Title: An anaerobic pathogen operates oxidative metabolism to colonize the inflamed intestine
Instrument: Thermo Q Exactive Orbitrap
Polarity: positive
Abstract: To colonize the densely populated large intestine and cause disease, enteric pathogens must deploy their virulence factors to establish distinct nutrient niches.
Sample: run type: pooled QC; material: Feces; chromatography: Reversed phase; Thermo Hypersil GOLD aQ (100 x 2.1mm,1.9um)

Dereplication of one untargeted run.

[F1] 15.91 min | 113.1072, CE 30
70.0651; 34 C4H8N+
72.9369; 14
90.9480; 14
96.0810; 51 C6H10N+
113.1073; 100 C6H13N2+ (precursor)
Annotation: Composition C6H13N2+; not identified further.

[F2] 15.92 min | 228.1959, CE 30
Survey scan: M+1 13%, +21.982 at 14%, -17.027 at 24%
55.0547; 19 C4H7+
64.0160; 10
67.0544; 26 C5H7+
69.0700; 20 C5H9+
71.0491; 10 C4H7O+
81.0705; 50 C6H9+
83.0860; 43 C6H11+
95.0859; 100 C7H11+
97.1015; 34 C7H13+
99.0456; 8
109.1013; 58 C8H13+
111.0811; 13 C7H11O+
119.0855; 15 C9H11+
133.1014; 16 C10H13+
147.1179; 11 C11H15+
151.1486; 11 C11H19+
175.1486; 91 C13H19+
193.1595; 54 C13H21O+
211.1693; 18 C13H23O2+
228.1963; 31 C13H26NO2+ (precursor)
Annotation: Composition C13H26NO2+; not identified further. Class: Fatty Acyls.

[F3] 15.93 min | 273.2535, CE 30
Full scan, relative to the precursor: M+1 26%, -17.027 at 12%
149.8463; 34
228.1964; 100 C13H26NO2+
Annotation: Composition C15H33N2O2+; not identified further. This ion alone may not settle the call.

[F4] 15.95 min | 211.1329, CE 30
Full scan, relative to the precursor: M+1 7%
69.0701; 4 C5H9+
70.8979; 4
71.0493; 4 C4H7O+
81.0704; 5 C6H9+
90.0674; 4
95.0858; 11 C7H11+
109.1011; 5 C8H13+
111.0439; 9 C6H7O2+
116.9790; 4
123.0806; 50 C8H11O+
125.0961; 8 C8H13O+
141.0911; 5 C8H13O2+
151.1113; 9 C10H15O+
153.0912; 45 C9H13O2+
175.1479; 6
193.1229; 9 C12H17O2+
193.1586; 6
211.1328; 100 C12H19O3+ (precursor)
Annotation: Composition C12H19O3+; not identified further.

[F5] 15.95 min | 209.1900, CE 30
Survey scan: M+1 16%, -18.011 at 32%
57.0702; 8 C4H9+
69.0701; 5 C5H9+
81.0703; 5 C6H9+
83.0860; 15 C6H11+
85.1015; 8 C6H13+
95.0856; 21 C7H11+
107.0861; 8 C8H11+
109.1016; 10 C8H13+
111.0808; 5 C7H11O+
121.1017; 7 C9H13+
123.1172; 5 C9H15+
123.9412; 8
125.0963; 19 C8H13O+
135.1171; 16 C10H15+
139.1123; 6 C9H15O+
153.1276; 37 C10H17O+
167.1436; 6 C11H19O+
191.1801; 9 C14H23+
209.1902; 100 C14H25O+ (precursor)
Annotation: Composition C14H25O+; not identified further.
Candidates for C14H26O2 [M+H-H2O]+, with the chance of each: 0.30 2,4,7,9-Tetramethyl-5-decyne-4,7-diol, CC(C)CC(C)(O)C#CC(C)(O)CC(C)C; 0.70 none of these
